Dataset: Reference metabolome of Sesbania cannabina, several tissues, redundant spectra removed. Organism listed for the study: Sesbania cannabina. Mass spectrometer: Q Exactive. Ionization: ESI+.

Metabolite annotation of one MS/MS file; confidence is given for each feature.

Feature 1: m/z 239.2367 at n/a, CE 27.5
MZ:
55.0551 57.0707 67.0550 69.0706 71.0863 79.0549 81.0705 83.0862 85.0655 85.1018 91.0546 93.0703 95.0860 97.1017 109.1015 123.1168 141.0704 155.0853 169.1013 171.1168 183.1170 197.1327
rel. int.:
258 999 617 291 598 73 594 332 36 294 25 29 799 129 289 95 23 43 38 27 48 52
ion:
[C4H7+] [C4H9+] [C5H7+] [C5H9+] [C5H11+] [C6H7+] [C6H9+] [C6H11+] - [C6H13+] - - [C7H11+] [C7H13+] [C8H13+] [C9H15+] - - - - - -
What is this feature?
Ion formula C16H31O+; adduct and structure open. Confidence 1.00.

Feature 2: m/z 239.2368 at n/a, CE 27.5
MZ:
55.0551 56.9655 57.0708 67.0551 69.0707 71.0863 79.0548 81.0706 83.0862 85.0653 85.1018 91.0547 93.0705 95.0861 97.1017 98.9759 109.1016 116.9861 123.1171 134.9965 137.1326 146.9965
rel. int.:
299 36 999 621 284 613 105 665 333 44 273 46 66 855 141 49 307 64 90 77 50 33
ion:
[C4H7+] - [C4H9+] [C5H7+] [C5H9+] [C5H11+] [C6H7+] [C6H9+] [C6H11+] [C5H9O+] [C6H13+] - [C7H9+] [C7H11+] [C7H13+] - [C8H13+] - [C9H15+] - [C10H17+] -
What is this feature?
Ion formula C16H31O+; adduct and structure open. Confidence 1.00.

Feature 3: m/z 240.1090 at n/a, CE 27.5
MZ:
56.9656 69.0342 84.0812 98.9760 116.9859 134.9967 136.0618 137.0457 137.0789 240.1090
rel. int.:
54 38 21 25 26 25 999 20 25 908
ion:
- - - - - - [C5H6N5+] - - [C9H14N5O3+ precursor]
Best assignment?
Ion C9H14N5O3+, likely [M+H]+ of C9H13N5O3; structure open. Class: Imidazopyrimidines. Confidence 0.97.
Ranked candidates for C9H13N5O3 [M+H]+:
- 4-(6-aminopurin-9-yl)butane-1,2,3-triol, Nc1ncnc2c1ncn2CC(O)C(O)CO, p=29%
- not listed, p=71%

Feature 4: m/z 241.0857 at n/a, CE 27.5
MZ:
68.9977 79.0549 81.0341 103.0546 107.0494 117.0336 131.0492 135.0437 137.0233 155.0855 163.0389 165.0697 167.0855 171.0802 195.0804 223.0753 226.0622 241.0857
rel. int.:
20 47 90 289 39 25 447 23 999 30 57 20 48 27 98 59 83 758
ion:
[C3HO2+] [C6H7+] [C5H5O+] [C8H7+] [C7H7O+] [C8H5O+] [C9H7O+] [C8H7O2+] [C7H5O3+] [C12H11+ loss of C3H2O3] [C9H7O3+ loss of C6H6] [C13H9+ loss of C2H4O3] [C13H11+ loss of C2H2O3] [C12H11O+ loss of C3H2O2] [C14H11O+ loss of CH2O2] [C15H11O2+ loss of H2O] - [C15H13O3+ precursor]
Best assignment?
[M+H]+ of 7-Hydroxyflavanone (C15H12O3); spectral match. O=C1CC(c2ccccc2)Oc2cc(O)ccc21 The isomer 2',4'-Dihydroxychalcone (O=C(C=Cc1ccccc1)c1ccc(O)cc1O) fits about as well. Class: Flavonoids.

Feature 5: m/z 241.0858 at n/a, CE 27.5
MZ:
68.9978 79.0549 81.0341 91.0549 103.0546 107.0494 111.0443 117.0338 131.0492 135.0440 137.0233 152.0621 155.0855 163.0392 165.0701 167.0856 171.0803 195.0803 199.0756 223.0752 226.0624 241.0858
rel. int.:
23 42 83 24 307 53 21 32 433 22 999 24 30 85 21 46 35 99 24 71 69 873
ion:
[C3HO2+] [C6H7+] [C5H5O+] [C7H7+] [C8H7+] [C7H7O+] [C6H7O2+] [C8H5O+] [C9H7O+] [C8H7O2+] [C7H5O3+] - [C12H11+ loss of C3H2O3] [C9H7O3+ loss of C6H6] [C13H9+ loss of C2H4O3] [C13H11+ loss of C2H2O3] [C12H11O+ loss of C3H2O2] [C14H11O+ loss of CH2O2] [C13H11O2+ loss of C2H2O] [C15H11O2+ loss of H2O] - [C15H13O3+ precursor]
Which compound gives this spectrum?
[M+H]+, C15H12O3, O=C1CC(c2ccccc2)Oc2cc(O)ccc21, 7-Hydroxyflavanone [level 2] The spectrum does not separate it from 2',4'-Dihydroxychalcone (O=C(C=Cc1ccccc1)c1ccc(O)cc1O).

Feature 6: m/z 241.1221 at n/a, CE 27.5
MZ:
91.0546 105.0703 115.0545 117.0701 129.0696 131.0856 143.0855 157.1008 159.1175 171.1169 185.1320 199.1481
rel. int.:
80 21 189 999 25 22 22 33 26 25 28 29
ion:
[C7H7+] - [C9H7+] [C9H9+] - - - - - - - -
Best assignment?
Ion formula C16H17O2+; adduct and structure open. Confidence 1.00.

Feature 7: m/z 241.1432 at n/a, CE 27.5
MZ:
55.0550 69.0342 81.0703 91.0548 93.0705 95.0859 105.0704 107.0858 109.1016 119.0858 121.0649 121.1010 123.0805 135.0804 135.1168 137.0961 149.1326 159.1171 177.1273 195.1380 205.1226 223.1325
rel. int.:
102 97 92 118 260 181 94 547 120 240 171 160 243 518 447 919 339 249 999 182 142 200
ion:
[C4H7+] [C4H5O+] [C6H9+] [C7H7+] [C7H9+] [C7H11+] [C8H9+] [C8H11+] [C8H13+] [C9H11+] [C8H9O+] [C9H13+] [C8H11O+] [C9H11O+] [C10H15+] [C9H13O+] [C11H17+ loss of C2H4O4] [C12H15+ loss of CH6O4] [C12H17O+ loss of CH2O2 + H2O] [C12H19O2+ loss of CH2O2] [C13H17O2+ loss of 2 H2O] [C13H19O3+ loss of H2O]
What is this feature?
Ion C13H21O4+, likely [M+H]+ of C13H20O4; structure open. Confidence 0.97.

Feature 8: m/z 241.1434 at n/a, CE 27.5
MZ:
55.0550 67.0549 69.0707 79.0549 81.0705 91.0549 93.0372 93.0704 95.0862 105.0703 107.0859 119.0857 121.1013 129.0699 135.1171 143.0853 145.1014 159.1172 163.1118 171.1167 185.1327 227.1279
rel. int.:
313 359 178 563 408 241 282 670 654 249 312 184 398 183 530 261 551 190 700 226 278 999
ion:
[C4H7+] [C5H7+] [C5H9+] [C6H7+] [C6H9+] [C7H7+] - [C7H9+] [C7H11+] [C8H9+] [C8H11+] [C9H11+] [C9H13+] [C10H9+] [C10H15+] [C11H11+ loss of C2H10O4] [C11H13+ loss of C2H8O4] [C12H15+ loss of CH6O4] [C11H15O+ loss of C2H6O3] - - [C12H19O4+ loss of CH2]
Best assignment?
Ion C13H21O4+, likely [M+H]+ of C13H20O4; structure open. Confidence 0.91.

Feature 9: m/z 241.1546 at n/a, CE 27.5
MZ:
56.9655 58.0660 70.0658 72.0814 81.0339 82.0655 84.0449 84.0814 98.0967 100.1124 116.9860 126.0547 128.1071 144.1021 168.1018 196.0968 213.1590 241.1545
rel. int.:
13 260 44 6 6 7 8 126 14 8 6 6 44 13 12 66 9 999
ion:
- [C3H8N+] [C4H8N+] - - - - [C5H10N+] [C6H12N+] - - - [C7H14NO+] [C7H14NO2+ loss of C5H7NO] [C9H14NO2+ loss of C3H7NO] [C10H14NO3+ loss of C2H7N] - [C12H21N2O3+ precursor]
What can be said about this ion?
Ion formula C12H21N2O3+; adduct and structure open. Class: Carboxylic acids and derivatives. Confidence 1.00.
Ranked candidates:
- N,N-dimethyl-prolyl-proline, C[N+]1(C)CCCC1C(=O)N1CCCC1C(=O)O as [M]+, p=30%
- CN(C)CCC=CC(=O)N1CCCC1C(=O)O as [M+H]+ (in silico), p=3%
- not listed, p=67%

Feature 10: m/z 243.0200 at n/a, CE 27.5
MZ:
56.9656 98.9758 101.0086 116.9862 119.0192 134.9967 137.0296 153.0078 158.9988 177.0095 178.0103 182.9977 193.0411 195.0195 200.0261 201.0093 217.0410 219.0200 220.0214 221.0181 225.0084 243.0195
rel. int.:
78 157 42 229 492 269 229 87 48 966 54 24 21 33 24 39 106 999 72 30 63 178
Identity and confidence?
No annotation.

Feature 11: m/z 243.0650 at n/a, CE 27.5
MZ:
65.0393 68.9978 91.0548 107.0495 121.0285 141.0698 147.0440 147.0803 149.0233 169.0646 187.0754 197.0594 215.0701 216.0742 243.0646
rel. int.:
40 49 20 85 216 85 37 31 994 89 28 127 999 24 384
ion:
[C5H5+] [C3HO2+] - [C7H7O+] [C7H5O2+] [C11H9+] - - [C8H5O3+ loss of C6H6O] [C12H9O+ loss of C2H2O3] - [C13H9O2+ loss of CH2O2] [C13H11O3+ loss of CO] - [C14H11O4+ precursor]
Identity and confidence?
Ion C14H11O4+, likely [M+H]+ of C14H10O4; structure open. Confidence 0.85.
Ranked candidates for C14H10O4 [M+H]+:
- 6-hydroxy-3-(4-hydroxyphenyl)-3H-1-benzofuran-2-one, O=C1Oc2cc(O)ccc2C1c1ccc(O)cc1, p=22%
- not listed, p=78%

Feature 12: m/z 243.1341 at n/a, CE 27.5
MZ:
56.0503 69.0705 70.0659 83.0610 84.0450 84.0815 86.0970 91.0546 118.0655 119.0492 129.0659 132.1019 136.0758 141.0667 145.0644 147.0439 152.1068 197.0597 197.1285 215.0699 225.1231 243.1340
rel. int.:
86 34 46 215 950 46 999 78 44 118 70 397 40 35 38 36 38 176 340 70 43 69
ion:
[C3H6N+] - [C4H8N+] [C4H7N2+] [C4H6NO+] [C5H10N+] [C5H12N+] [C7H7+] [C8H8N+] [C8H7O+] [C5H9N2O2+] [C6H14NO2+] [C8H10NO+] - - - - - [C10H17N2O2+ loss of CH2O2] - [C11H17N2O3+ loss of H2O] [C11H19N2O4+ precursor]
Best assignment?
Ion formula C11H19N2O4+; adduct and structure open. Confidence 1.00.

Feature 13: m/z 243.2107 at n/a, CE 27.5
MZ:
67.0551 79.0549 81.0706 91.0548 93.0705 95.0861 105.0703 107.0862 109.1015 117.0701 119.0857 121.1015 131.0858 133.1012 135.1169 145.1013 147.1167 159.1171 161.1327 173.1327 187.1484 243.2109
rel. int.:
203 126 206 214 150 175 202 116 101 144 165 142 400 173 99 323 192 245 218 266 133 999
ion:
[C5H7+] [C6H7+] [C6H9+] [C7H7+] [C7H9+] [C7H11+] [C8H9+] [C8H11+] [C8H13+] [C9H9+] [C9H11+] [C9H13+] [C10H11+] [C10H13+] [C10H15+] [C11H13+ loss of C7H14] [C11H15+ loss of C7H12] [C12H15+ loss of C6H12] [C12H17+ loss of C6H10] [C13H17+ loss of C5H10] [C14H19+ loss of C4H8] [C18H27+ precursor]
Which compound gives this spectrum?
Ion formula C18H27+; adduct and structure open. Confidence 1.00.
Ranked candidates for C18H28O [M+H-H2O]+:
- CCC=CCC=CCC=CC=CC(O)CC=CCC (in silico), p=4%
- CCC=CCC=CC=CC(O)CC=CCC=CCC (in silico), p=3%
- CCC=CCC=CCC=CCC=CC=CC(O)CC (in silico), p=3%
- not listed, p=90%

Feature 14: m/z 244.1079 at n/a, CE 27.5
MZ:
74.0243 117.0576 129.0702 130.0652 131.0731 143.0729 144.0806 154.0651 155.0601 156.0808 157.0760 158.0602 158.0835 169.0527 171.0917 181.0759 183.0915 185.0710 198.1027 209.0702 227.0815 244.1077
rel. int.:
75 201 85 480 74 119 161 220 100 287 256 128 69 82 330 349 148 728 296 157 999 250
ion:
[C2H4NO2+] [C8H7N+•] [C10H9+] [C9H8N+] - [C10H9N+•] [C10H10N+] [C11H8N+ loss of C2H6N2O2] [C10H7N2+ loss of C3H7NO2] [C11H10N+ loss of C2H4N2O2] [C10H9N2+ loss of C3H5NO2] [C10H8NO+ loss of C3H6N2O] - - [C11H11N2+ loss of C2H3NO2] [C12H9N2+ loss of CH5NO2] [C12H11N2+ loss of CH3NO2] [C11H9N2O+ loss of C2H5NO] [C12H12N3+ loss of CH2O2] [C13H9N2O+ loss of H2O + NH3] [C13H11N2O2+ loss of NH3] [C13H14N3O2+ precursor]
What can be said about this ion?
Ion C13H14N3O2+, likely [M+H]+ of C13H13N3O2; structure open. Class: Indoles and derivatives. Confidence 0.99.
Ranked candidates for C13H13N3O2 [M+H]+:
- N#CCn1cc(CC(N)C(=O)O)c2ccccc21 (in silico), p=13%
- not listed, p=87%

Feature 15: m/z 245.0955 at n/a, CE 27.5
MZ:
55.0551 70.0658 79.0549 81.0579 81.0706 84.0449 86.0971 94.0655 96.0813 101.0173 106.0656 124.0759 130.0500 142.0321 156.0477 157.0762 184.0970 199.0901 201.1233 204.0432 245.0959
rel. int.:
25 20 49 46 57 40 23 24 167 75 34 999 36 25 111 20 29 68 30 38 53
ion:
- - [C6H7+] - [C6H9+] [C4H6NO+] - - [C6H10N+] [C3H5N2S+] - [C7H10NO+] - - [C7H10NOS+ loss of C3H7NO2] - - [C9H15N2OS+ loss of CH2O2] - - [C10H17N2O3S+ precursor]
What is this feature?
Ion C10H17N2O3S+, likely [M+H]+ of C10H16N2O3S; structure open. Class: Carboxylic acids and derivatives. Confidence 0.84.
Ranked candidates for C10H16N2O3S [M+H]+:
- NC(CSC1CC(=O)N2CCCC12)C(=O)O (in silico), p=16%
- CCC(C)(O)C(=CC#N)SCC(N)C(=O)O, p=3%
- not listed, p=81%

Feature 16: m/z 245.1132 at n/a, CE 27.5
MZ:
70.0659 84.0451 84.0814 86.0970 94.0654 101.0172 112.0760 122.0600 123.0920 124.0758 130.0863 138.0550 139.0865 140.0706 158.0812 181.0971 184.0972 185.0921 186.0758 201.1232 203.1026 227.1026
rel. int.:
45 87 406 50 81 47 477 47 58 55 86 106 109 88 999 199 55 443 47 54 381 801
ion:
[C4H8N+] [C4H6NO+] [C5H10N+] [C5H12N+] [C6H8N+] - [C6H10NO+] [C7H8NO+] [C7H11N2+] [C7H10NO+] [C6H12NO2+] [C7H8NO2+] [C7H11N2O+] [C7H10NO2+] [C7H12NO3+ loss of C3H5NO2] [C9H13N2O2+ loss of CH2O2 + H2O] [C9H14NO3+ loss of CH3NO2] [C8H13N2O3+ loss of C2H4O2] [C8H12NO4+ loss of C2H5NO] [C9H17N2O3+ loss of CO2] [C8H15N2O4+ loss of C2H2O] [C10H15N2O4+ loss of H2O]
What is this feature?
Ion C10H17N2O5+, likely [M+H]+ of C10H16N2O5; structure open. Confidence 0.84.

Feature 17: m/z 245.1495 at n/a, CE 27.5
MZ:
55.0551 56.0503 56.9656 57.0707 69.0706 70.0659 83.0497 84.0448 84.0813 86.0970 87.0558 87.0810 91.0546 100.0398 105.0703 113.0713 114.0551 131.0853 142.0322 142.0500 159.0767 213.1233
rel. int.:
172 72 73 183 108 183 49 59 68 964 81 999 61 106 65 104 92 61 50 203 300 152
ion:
[C4H7+] [C3H6N+] - [C4H9+] [C5H9+] [C4H8N+] [C5H7O+] [C4H6NO+] [C5H10N+] [C5H12N+] [C3H7N2O+] [C5H11O+] [C7H7+] [C4H6NO2+] [C8H9+] [C5H9N2O+] [C5H8NO2+] [C10H11+] - [C6H8NO3+] [C6H11N2O3+ loss of C5H10O] [C10H17N2O3+ loss of CH4O]
What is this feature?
Ion formula C11H21N2O4+; adduct and structure open. Class: Carboxylic acids and derivatives. Confidence 0.98.

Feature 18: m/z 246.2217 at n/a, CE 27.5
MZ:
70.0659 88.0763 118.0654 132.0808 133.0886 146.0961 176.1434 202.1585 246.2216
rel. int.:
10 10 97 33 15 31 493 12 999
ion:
- - [C8H8N+] [C9H10N+] - [C10H12N+] [C12H18N+ loss of C5H10] - [C17H28N+ precursor]
Identity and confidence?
Ion formula C17H28N+; adduct and structure open. Confidence 0.99.

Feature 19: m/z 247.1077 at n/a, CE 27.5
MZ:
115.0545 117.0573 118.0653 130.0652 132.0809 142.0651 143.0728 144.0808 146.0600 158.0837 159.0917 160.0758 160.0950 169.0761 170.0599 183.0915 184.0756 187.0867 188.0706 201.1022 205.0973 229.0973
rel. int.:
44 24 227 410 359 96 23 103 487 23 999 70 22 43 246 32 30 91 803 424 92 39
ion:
[C9H7+] - [C8H8N+ (piece *c1c[nH]c2ccccc12)] [C9H8N+ indolylmethyl (quinolinium)] [C9H10N+ (piece *Cc1c[nH]c2ccccc12)] [C10H8N+] - [C10H10N+] [C9H8NO+] - [C10H11N2+ tryptophan immonium] [C10H10NO+ loss of C3H5NO2] - [C11H9N2+ loss of C2H6O3] [C11H8NO+ loss of C2H7NO2] [C12H11N2+ loss of CH2O2 + H2O] [C12H10NO+ loss of CH5NO2] [C11H11N2O+ loss of C2H4O2] [C11H10NO2+ (piece *C(Cc1c[nH]c2ccccc12)C(=O)O)] [C12H13N2O+ loss of CH2O2] [C11H13N2O2+ loss of C2H2O] [C13H13N2O2+ loss of H2O]
What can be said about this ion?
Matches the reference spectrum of N-Acetyltryptophan. Formula C13H14N2O3, ion [M+H]+, structure CC(=O)NC(Cc1c[nH]c2ccccc12)C(=O)O. Regioisomers cannot be ruled out by MS2.

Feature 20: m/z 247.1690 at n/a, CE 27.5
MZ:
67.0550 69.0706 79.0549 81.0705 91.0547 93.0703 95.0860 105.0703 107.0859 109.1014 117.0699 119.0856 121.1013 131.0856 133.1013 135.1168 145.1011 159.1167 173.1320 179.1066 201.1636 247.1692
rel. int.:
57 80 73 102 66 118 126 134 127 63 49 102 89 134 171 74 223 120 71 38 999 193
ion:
[C5H7+] [C5H9+] [C6H7+] [C6H9+] [C7H7+] [C7H9+] [C7H11+] [C8H9+] [C8H11+] [C8H13+] [C9H9+] [C9H11+] [C9H13+] [C10H11+] [C10H13+] [C10H15+] [C11H13+] [C12H15+ loss of C4H8O2] [C13H17+ loss of C3H6O2] - [C15H21+ loss of CH2O2] [C16H23O2+ precursor]
What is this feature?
Ion C16H23O2+, likely [M+H]+ of C16H22O2; structure open. Confidence 0.71.

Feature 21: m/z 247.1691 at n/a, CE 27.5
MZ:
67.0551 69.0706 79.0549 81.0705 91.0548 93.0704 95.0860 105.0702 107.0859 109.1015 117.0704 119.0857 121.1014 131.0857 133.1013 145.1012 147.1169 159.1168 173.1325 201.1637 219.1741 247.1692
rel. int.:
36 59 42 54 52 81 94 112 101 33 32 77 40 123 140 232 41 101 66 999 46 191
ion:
- [C5H9+] [C6H7+] [C6H9+] [C7H7+] [C7H9+] [C7H11+] [C8H9+] [C8H11+] - - [C9H11+] [C9H13+] [C10H11+] [C10H13+] [C11H13+] [C11H15+] [C12H15+ loss of C4H8O2] [C13H17+ loss of C3H6O2] [C15H21+ loss of CH2O2] [C15H23O+ loss of CO] [C16H23O2+ precursor]
Annotation?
Ion C16H23O2+, likely [M+H]+ of C16H22O2; structure open. Confidence 0.71.

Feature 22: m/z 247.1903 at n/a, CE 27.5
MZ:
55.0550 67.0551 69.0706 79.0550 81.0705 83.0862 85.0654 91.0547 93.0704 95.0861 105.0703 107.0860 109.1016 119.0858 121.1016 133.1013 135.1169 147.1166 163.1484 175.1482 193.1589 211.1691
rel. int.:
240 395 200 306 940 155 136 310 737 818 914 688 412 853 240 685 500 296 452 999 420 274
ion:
[C4H7+] [C5H7+] [C5H9+] [C6H7+] [C6H9+] [C6H11+] [C5H9O+] [C7H7+] [C7H9+] [C7H11+] [C8H9+] [C8H11+] [C8H13+] [C9H11+] [C9H13+] [C10H13+] [C10H15+] [C11H15+] [C12H19+ loss of CH8O4] [C13H19+ loss of H8O4] [C13H21O+ loss of 3 H2O] [C13H23O2+ loss of 2 H2O]
Which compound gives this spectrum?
Ion C13H27O4+, likely [M+H]+ of C13H26O4; structure open. Confidence 0.99.

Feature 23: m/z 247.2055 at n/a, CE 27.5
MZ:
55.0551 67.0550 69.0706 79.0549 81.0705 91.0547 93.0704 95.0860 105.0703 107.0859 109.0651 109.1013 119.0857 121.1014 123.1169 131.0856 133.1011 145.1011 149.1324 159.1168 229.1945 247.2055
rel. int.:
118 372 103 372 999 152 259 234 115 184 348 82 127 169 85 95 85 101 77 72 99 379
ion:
[C4H7+] [C5H7+] [C5H9+] [C6H7+] [C6H9+] [C7H7+] [C7H9+] [C7H11+] [C8H9+] [C8H11+] [C7H9O+] [C8H13+] [C9H11+] [C9H13+] [C9H15+] [C10H11+] [C10H13+] [C11H13+] [C11H17+ loss of C6H10O] [C12H15+ loss of C5H12O] [C17H25+ loss of H2O] [C17H27O+ precursor]
What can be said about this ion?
Ion formula C17H27O+; adduct and structure open. Confidence 1.00.

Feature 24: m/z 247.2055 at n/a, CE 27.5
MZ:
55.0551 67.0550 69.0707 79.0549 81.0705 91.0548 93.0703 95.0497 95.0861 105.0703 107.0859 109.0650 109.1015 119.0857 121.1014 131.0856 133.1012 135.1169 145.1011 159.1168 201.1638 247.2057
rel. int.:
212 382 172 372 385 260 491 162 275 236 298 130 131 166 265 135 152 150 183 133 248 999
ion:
[C4H7+] [C5H7+] [C5H9+] [C6H7+] [C6H9+] [C7H7+] [C7H9+] [C6H7O+] [C7H11+] [C8H9+] [C8H11+] [C7H9O+] [C8H13+] [C9H11+] [C9H13+] [C10H11+] [C10H13+] [C10H15+] [C11H13+] [C12H15+ loss of C5H12O] [C15H21+ loss of C2H6O] [C17H27O+ precursor]
Which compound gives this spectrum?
Ion formula C17H27O+; adduct and structure open. Confidence 1.00.

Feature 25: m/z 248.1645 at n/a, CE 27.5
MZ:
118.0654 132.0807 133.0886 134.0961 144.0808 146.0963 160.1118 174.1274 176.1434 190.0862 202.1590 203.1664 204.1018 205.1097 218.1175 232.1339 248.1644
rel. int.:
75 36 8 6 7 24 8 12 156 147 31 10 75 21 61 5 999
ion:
[C8H8N+] [C9H10N+] - - [C10H10N+] [C10H12N+] [C11H14N+ loss of C4H8O2] [C12H16N+ loss of C3H6O2] [C12H18N+ loss of C3H4O2] [C11H12NO2+ loss of C4H10] [C14H20N+ loss of CH2O2] - [C12H14NO2+ loss of C3H8] [C12H15NO2+•] [C13H16NO2+ loss of C2H6] - [C15H22NO2+ precursor]
Annotation?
Ion C15H22NO2+, likely [M+H]+ of C15H21NO2; structure open. Confidence 0.94.
